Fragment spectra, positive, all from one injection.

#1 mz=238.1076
1) 120.0811  100% = C8H10N+
2) 166.0864  8% = C9H12NO2+
3) 169.1337  3%
4) 192.1020  39% = C11H14NO2+
5) 197.1286  48%
Call: Ion C12H16NO4+, likely [M+H]+ of C12H15NO4; structure open. Estimated probability 0.97. RT = 3.9 min.
Candidates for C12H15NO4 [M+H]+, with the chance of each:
  N-lactoyl-phenylalanine, CC(O)C(=O)NC(Cc1ccccc1)C(=O)O, p=0.27
  other, p=0.73

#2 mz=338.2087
1) 84.0814  5% = C5H10N+
2) 86.0970  8% = C5H12N+
3) 151.1231  2%
4) 176.1070  4% = C11H14NO+
5) 179.1178  2%
6) 193.1336  4%
7) 194.1178  8% = C11H16NO2+
8) 206.1542  11% = C13H20NO+
9) 209.1649  2%
10) 221.1283  3%
11) 222.1128  5% = C12H16NO3+
12) 249.1961  3%
13) 265.1912  5% = C15H25N2O2+
14) 293.1861  100% = C16H25N2O3+
15) 315.1232  3%
16) 320.1964  2%
17) 320.2337  5%
18) 321.1811  14% = C17H25N2O4+
19) 338.2091  12% = precursor
Call: Ion C17H28N3O4+, likely [M+H]+ of C17H27N3O4; structure open. Estimated probability 0.72. RT = 3.9 min

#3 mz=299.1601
1) 84.0451  11% = C4H6NO+
2) 84.0815  6% = C5H10N+
3) 86.0607  5% = C4H8NO+
4) 86.0971  100% = C5H12N+
5) 96.0450  15% = C5H6NO+
6) 98.0606  7% = C5H8NO+
7) 102.0553  4% = C4H8NO2+
8) 110.0604  7% = C6H8NO+
9) 112.0761  13% = C6H10NO+
10) 116.0711  7% = C5H10NO2+
11) 120.0659  11% = C4H10NO3+
12) 122.0603  5% = C7H8NO+
13) 123.1170  3%
14) 124.0759  7% = C7H10NO+
15) 140.0708  87% = C7H10NO2+
16) 140.1435  8% = C9H18N+
17) 142.0863  6% = C7H12NO2+
18) 150.0551  11% = C8H8NO2+
19) 151.1230  6% = C9H15N2+
20) 152.1071  94% = C9H14NO+
21) 154.0863  7% = C8H12NO2+
22) 166.1228  46% = C10H16NO+
23) 168.0657  21% = C8H10NO3+
24) 168.1019  8% = C9H14NO2+
25) 170.1176  4%
26) 180.1021  7% = C10H14NO2+
27) 186.0763  49% = C8H12NO4+
28) 194.1176  8% = C11H16NO2+
29) 200.0923  3%
30) 235.1445  5% = C13H19N2O2+
31) 236.1643  5%
32) 253.1570  15%
33) 253.1934  11%
34) 281.0931  3%
35) 281.1498  15% = C14H21N2O4+
36) 282.1716  10%
Call: Ion C14H23N2O5+, likely [M+H]+ of C14H22N2O5; structure open. Estimated probability 0.84. RT = 3.9 min

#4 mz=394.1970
1) 86.0970  8% = C5H12N+
2) 100.0398  3%
3) 119.0494  3%
4) 120.0810  70% = C8H10N+
5) 121.0650  6% = C8H9O+
6) 136.0758  100% = C8H10NO+
7) 182.1177  7% = C10H16NO2+
8) 201.1244  2%
9) 207.1127  2%
10) 218.0813  6% = C12H12NO3+
11) 219.1492  3%
12) 235.1078  9% = C12H15N2O3+
13) 235.1433  3%
14) 246.0762  3%
15) 247.1078  6% = C13H15N2O3+
16) 250.1439  2%
17) 263.1026  7% = C13H15N2O4+
18) 265.1547  17% = C14H21N2O3+
19) 277.1182  4%
20) 278.1387  4%
21) 295.1652  4% = C15H23N2O4+
22) 377.1702  5% = C19H25N2O6+
Call: Ion C19H28N3O6+, likely [M+H]+ of C19H27N3O6; structure open. Estimated probability 0.96. RT = 3.9 min

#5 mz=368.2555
1) 84.0815  13% = C5H10N+
2) 86.0970  14% = C5H12N+
3) 96.0813  36% = C6H10N+
4) 112.1125  22% = C7H14N+
5) 116.0709  3%
6) 124.0760  47% = C7H10NO+
7) 126.0918  8% = C7H12NO+
8) 136.0757  4% = C8H10NO+
9) 138.1023  3%
10) 140.0707  6% = C7H10NO2+
11) 152.1072  11% = C9H14NO+
12) 154.0862  5% = C8H12NO2+
13) 167.1184  3%
14) 181.0977  4% = C9H13N2O2+
15) 181.1699  3%
16) 192.1386  12% = C12H18NO+
17) 209.0385  5%
18) 209.1295  5% = C11H17N2O2+
19) 209.1650  88% = C12H21N2O+
20) 219.1133  4%
21) 223.1809  3%
22) 229.1551  5% = C11H21N2O3+
23) 237.0872  3%
24) 237.1238  3%
25) 237.1606  16% = C13H21N2O2+
26) 238.1436  5% = C13H20NO3+
27) 255.1706  18% = C13H23N2O3+
28) 258.1431  7%
29) 271.2018  14% = C14H27N2O3+
30) 281.1427  3%
31) 304.1458  8%
32) 322.1788  4%
33) 322.2460  6%
34) 350.2067  6%
35) 351.2285  35% = C19H31N2O4+
36) 368.2559  100% = precursor
Call: Tentative composition C19H34N3O4+. Estimated probability 0.80. RT = 3.9 min

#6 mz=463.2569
1) 86.0971  45% = C5H12N+
2) 87.0559  4%
3) 116.0710  35% = C5H10NO2+
4) 120.0811  15% = C8H10N+
5) 162.0915  5% = C10H12NO+
6) 207.1130  100% = C11H15N2O2+
7) 229.1548  11% = C11H21N2O3+
8) 235.1079  68% = C12H15N2O3+
9) 303.1707  4%
10) 348.1919  10% = C18H26N3O4+
11) 463.2523  6% = precursor
Call: Ion C23H35N4O6+, likely [M+H]+ of C23H34N4O6; structure open. Estimated probability 1.00. RT = 3.9 min.
Candidates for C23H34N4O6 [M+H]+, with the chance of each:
  CCC(C)C(NC(=O)C(Cc1ccccc1)NC(=O)C(N)CO)C(=O)N1CCCC1C(=O)O (in silico), p=0.07
  CC(C)CC(NC(=O)C(Cc1ccccc1)NC(=O)C(N)CO)C(=O)N1CCCC1C(=O)O (in silico), p=0.07
  other, p=0.86

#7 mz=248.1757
1) 112.0760  12% = C6H10NO+
2) 120.0811  2%
3) 121.0845  3%
4) 123.0919  68% = C7H11N2+
5) 126.0915  79% = C7H12NO+
6) 137.1074  12% = C8H13N2+
7) 202.0864  2%
8) 248.1758  100% = precursor
Call: The ion is C14H22N3O+. Estimated probability 0.97. RT = 4.0 min

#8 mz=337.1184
1) 82.0658  4%
2) 86.0970  13%
3) 98.0605  4%
4) 110.0605  63% = C6H8NO+
5) 114.0553  5% = C5H8NO2+
6) 120.0811  2%
7) 128.1072  9%
8) 136.0758  13% = C8H10NO+
9) 142.0500  7% = C6H8NO3+
10) 156.1021  2%
11) 165.0548  8% = C9H9O3+
12) 178.0850  2%
13) 180.0772  2%
14) 182.0813  10% = C9H12NO3+
15) 184.0757  3%
16) 192.1013  3%
17) 196.0759  100% = C13H10NO+
18) 208.0758  12% = C14H10NO+
19) 210.0916  3%
20) 254.0813  17% = C15H12NO3+
21) 291.1128  46% = C18H15N2O2+
22) 293.1278  5% = C18H17N2O2+
23) 337.1184  82% = precursor
Call: Ion C19H17N2O4+, likely [M+H]+ of C19H16N2O4; structure open. Estimated probability 0.75. RT = 4.0 min

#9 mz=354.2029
1) 84.0814  14% = C5H10N+
2) 86.0970  19% = C5H12N+
3) 98.0969  14% = C6H12N+
4) 134.0966  100% = C9H12N+
5) 151.1231  2%
6) 167.1544  32% = C10H19N2+
7) 195.1131  6% = C10H15N2O2+
8) 195.1494  23% = C11H19N2O+
9) 197.1288  4% = C10H17N2O2+
10) 223.1100  5%
11) 223.1441  24% = C12H19N2O2+
12) 241.1188  9% = C11H17N2O4+
13) 257.1860  9% = C13H25N2O3+
14) 308.1969  4% = C16H26N3O3+
Call: Formula only (level 4): C17H27N3O5, [M+H]+. RT = 4.0 min

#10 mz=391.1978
1) 84.0815  2%
2) 86.0971  6% = C5H12N+
3) 107.0608  10% = C6H7N2+
4) 120.0811  3%
5) 135.0555  49% = C7H7N2O+
6) 149.0236  5% = C8H5O3+
7) 163.0503  100% = C8H7N2O2+
8) 177.0882  2%
9) 181.0610  21% = C8H9N2O3+
10) 181.1333  3%
11) 183.1496  2%
12) 186.1036  2%
13) 188.1185  2%
14) 229.1549  12% = C11H21N2O3+
15) 232.1083  99% = C12H14N3O2+
16) 260.1039  3%
17) 278.1138  3%
18) 345.1940  5% = C18H25N4O3+
19) 373.1852  3%
20) 391.1964  66% = precursor
Call: Ion C19H27N4O5+, likely [M+H]+ of C19H26N4O5; structure open. Estimated probability 0.93. RT = 4.0 min

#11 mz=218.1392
1) 86.0970  16% = C5H12N+
2) 118.0865  63% = C5H12NO2+
3) 132.1020  2%
4) 172.1332  100% = C9H18NO2+
5) 200.1281  3%
6) 218.1388  5% = precursor
Call: The ion is C10H20NO4+. Class: Carboxylic acids and derivatives. Estimated probability 1.00. RT = 4.1 min

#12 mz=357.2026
1) 86.0970  8% = C5H12N+
2) 110.0969  4%
3) 116.0708  2%
4) 120.0812  2%
5) 123.1170  3%
6) 166.1228  8% = C10H16NO+
7) 168.1017  2%
8) 180.1021  8% = C10H14NO2+
9) 194.1178  49% = C11H16NO2+
10) 197.1286  3%
11) 198.1124  4% = C10H16NO3+
12) 210.1490  5% = C12H20NO2+
13) 211.1444  4% = C11H19N2O2+
14) 212.1287  19% = C11H18NO3+
15) 222.1489  37% = C13H20NO2+
16) 226.1074  15% = C11H16NO4+
17) 240.1232  86% = C12H18NO4+
18) 242.1181  2%
19) 248.1646  14% = C15H22NO2+
20) 250.1443  3%
21) 265.1912  79% = C15H25N2O2+
22) 293.1859  16% = C16H25N2O3+
23) 311.1967  100% = C16H27N2O4+
24) 321.1810  17% = C17H25N2O4+
25) 339.1917  7% = C17H27N2O5+
26) 340.1764  7% = C17H26NO6+
27) 357.2022  92% = precursor
Call: Ion C17H29N2O6+, likely [M+H]+ of C17H28N2O6; structure open. Class: Carboxylic acids and derivatives. Estimated probability 0.95. RT = 4.1 min

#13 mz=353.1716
1) 84.0815  2%
2) 86.0972  6% = C5H12N+
3) 110.0605  4%
4) 122.0604  21% = C7H8NO+
5) 136.0759  6% = C8H10NO+
6) 150.1279  3%
7) 178.1229  100% = C11H16NO+
8) 194.0809  12% = C10H12NO3+
9) 194.1170  4% = C11H16NO2+
10) 206.1178  3%
11) 224.1283  26% = C12H18NO3+
12) 251.1029  5% = C12H15N2O4+
13) 261.1603  4%
14) 307.1658  48% = C16H23N2O4+
15) 307.2013  4%
16) 308.2061  3%
17) 325.1768  3%
18) 335.1583  2%
19) 353.1697  19% = precursor
Call: Ion C17H25N2O6+, likely [M+H]+ of C17H24N2O6; structure open. Estimated probability 0.71. RT = 4.1 min

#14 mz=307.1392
1) 86.0970  3%
2) 114.0917  2%
3) 120.0811  8% = C8H10N+
4) 148.0503  2%
5) 162.0915  3%
6) 166.0613  36% = C7H8N3O2+
7) 166.0862  3%
8) 175.0617  2%
9) 178.1228  2%
10) 193.0722  36% = C8H9N4O2+
11) 194.0562  58% = C8H8N3O3+
12) 194.0778  3%
13) 243.1242  9% = C13H15N4O+
14) 261.1348  100% = C13H17N4O2+
15) 307.1378  33% = precursor
Call: Ion C14H19N4O4+, likely [M+H]+ of C14H18N4O4; structure open. Estimated probability 0.96. RT = 4.2 min.
Candidates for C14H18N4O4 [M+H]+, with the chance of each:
  CCC(C)C(NC(=O)c1cc(C)c2c(=O)[nH][nH]c2n1)C(=O)O (in silico), p=0.14
  other, p=0.86

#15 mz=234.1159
1) 85.0654  11% = C5H9O+
2) 91.0548  10% = C7H7+
3) 102.0555  4%
4) 104.0533  60% = C4H10NS+
5) 116.0709  20% = C5H10NO2+
6) 133.0319  36% = C5H9O2S+
7) 140.1070  4% = C8H14NO+
8) 150.0585  100% = C5H12NO2S+
9) 186.1126  19% = C9H16NO3+
10) 188.1084  9%
11) 234.1129  9%
Call: Ion C10H20NO3S+, likely [M+H]+ of C10H19NO3S; structure open. Estimated probability 0.99. RT = 4.3 min

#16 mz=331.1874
1) 86.0971  77% = C5H12N+
2) 96.0814  2%
3) 100.0399  4% = C4H6NO2+
4) 101.0238  9% = C4H5O3+
5) 105.0703  4%
6) 118.0866  12% = C5H12NO2+
7) 120.0812  7% = C8H10N+
8) 132.1022  16% = C6H14NO2+
9) 138.0915  13% = C8H12NO+
10) 138.1277  4% = C9H16N+
11) 140.1435  2%
12) 154.0865  12% = C8H12NO2+
13) 166.0862  4%
14) 168.1021  6% = C9H14NO2+
15) 172.0970  59% = C8H14NO3+
16) 186.1127  45% = C9H16NO3+
17) 188.1436  19% = C13H18N+
18) 200.0922  16% = C9H14NO4+
19) 214.1082  14% = C10H16NO4+
20) 218.1178  3%
21) 234.1491  100% = C14H20NO2+
22) 268.1539  5% = C14H22NO4+
23) 286.1868  2%
Call: Ion C15H27N2O6+, likely [M+H]+ of C15H26N2O6; structure open. Estimated probability 0.98. RT = 4.3 min.
Candidates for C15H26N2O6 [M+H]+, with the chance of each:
  CCC(C)C(NC(=O)C(NC(=O)CCC(=O)O)C(C)C)C(=O)O (in silico), p=0.06
  CC(C)CC(NC(=O)C(NC(=O)CCC(=O)O)C(C)C)C(=O)O (in silico), p=0.04
  other, p=0.90

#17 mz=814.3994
1) 86.0607  8% = C4H8NO+
2) 86.0971  76% = C5H12N+
3) 116.0708  9% = C5H10NO2+
4) 120.0812  77% = C8H10N+
5) 132.0658  10% = C5H10NO3+
6) 132.1018  8% = C6H14NO2+
7) 136.0760  100% = C8H10NO+
8) 155.1181  18% = C8H15N2O+
9) 183.1129  20% = C9H15N2O2+
10) 193.0975  91% = C10H13N2O2+
11) 201.1235  94% = C9H17N2O3+
12) 207.1131  64% = C11H15N2O2+
13) 213.1237  7% = C10H17N2O3+
14) 221.0925  35% = C11H13N2O3+
15) 229.1185  22% = C10H17N2O4+
16) 235.1086  33% = C12H15N2O3+
17) 257.0933  18% = C14H13N2O3+
18) 261.1600  38% = C15H21N2O2+
19) 279.0975  12% = C13H15N2O5+
20) 279.1701  17% = C15H23N2O3+
21) 286.1399  13% = C12H20N3O5+
22) 289.1549  9% = C16H21N2O3+
23) 295.1455  10% = C18H19N2O2+
24) 298.1408  20%
25) 316.1509  14%
26) 319.1649  9% = C17H23N2O4+
27) 336.1192  43%
28) 347.1592  8%
29) 366.2009  9%
30) 405.1395  8%
31) 421.2076  16%
32) 445.2094  8%
33) 508.2419  8%
34) 536.2341  15%
35) 594.3105  10% = C23H44N7O11+
36) 683.2992  12% = C37H41N5O8+•
Call: Ion C39H56N7O12+, likely [M+H]+ of C39H55N7O12; structure open. Class: Carboxylic acids and derivatives. Estimated probability 0.92. RT = 4.3 min

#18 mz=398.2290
1) 84.0815  3%
2) 86.0971  39% = C5H12N+
3) 98.0606  3%
4) 110.0605  3%
5) 110.0968  3%
6) 116.0711  12% = C5H10NO2+
7) 117.0745  3%
8) 126.0552  18% = C6H8NO2+
9) 128.0709  6% = C6H10NO2+
10) 132.1021  11% = C6H14NO2+
11) 140.0708  11% = C7H10NO2+
12) 152.1072  18% = C9H14NO+
13) 153.0657  3%
14) 154.0501  13% = C7H8NO3+
15) 155.1180  4% = C8H15N2O+
16) 156.0656  3%
17) 168.0658  4% = C8H10NO3+
18) 171.0766  15% = C7H11N2O3+
19) 180.1022  4% = C10H14NO2+
20) 185.1077  3%
21) 192.1023  4%
22) 209.1648  3%
23) 210.1684  4%
24) 221.1287  25% = C12H17N2O2+
25) 235.1446  3%
26) 239.1392  100% = C12H19N2O3+
27) 249.1236  5% = C13H17N2O3+
28) 253.1552  10% = C13H21N2O3+
29) 254.1862  4% = C13H24N3O2+
30) 255.1902  7%
31) 263.1394  4% = C14H19N2O3+
32) 267.1340  8% = C13H19N2O4+
33) 281.1505  6% = C14H21N2O4+
34) 334.1782  3%
35) 352.2244  4% = C18H30N3O4+
36) 380.2208  3%
Call: Ion C19H32N3O6+, likely [M+H]+ of C19H31N3O6; structure open. Class: Carboxylic acids and derivatives. Estimated probability 0.93. RT = 4.4 min

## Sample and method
Sample origin: Alteromonas
Acquired on: Q Exactive
Preparation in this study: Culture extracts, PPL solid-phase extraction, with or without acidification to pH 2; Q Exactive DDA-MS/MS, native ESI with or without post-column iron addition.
Sample metadata: genotype: wild type; medium: iron-supplemented medium; extract: PPL SPE, not acidified
Title: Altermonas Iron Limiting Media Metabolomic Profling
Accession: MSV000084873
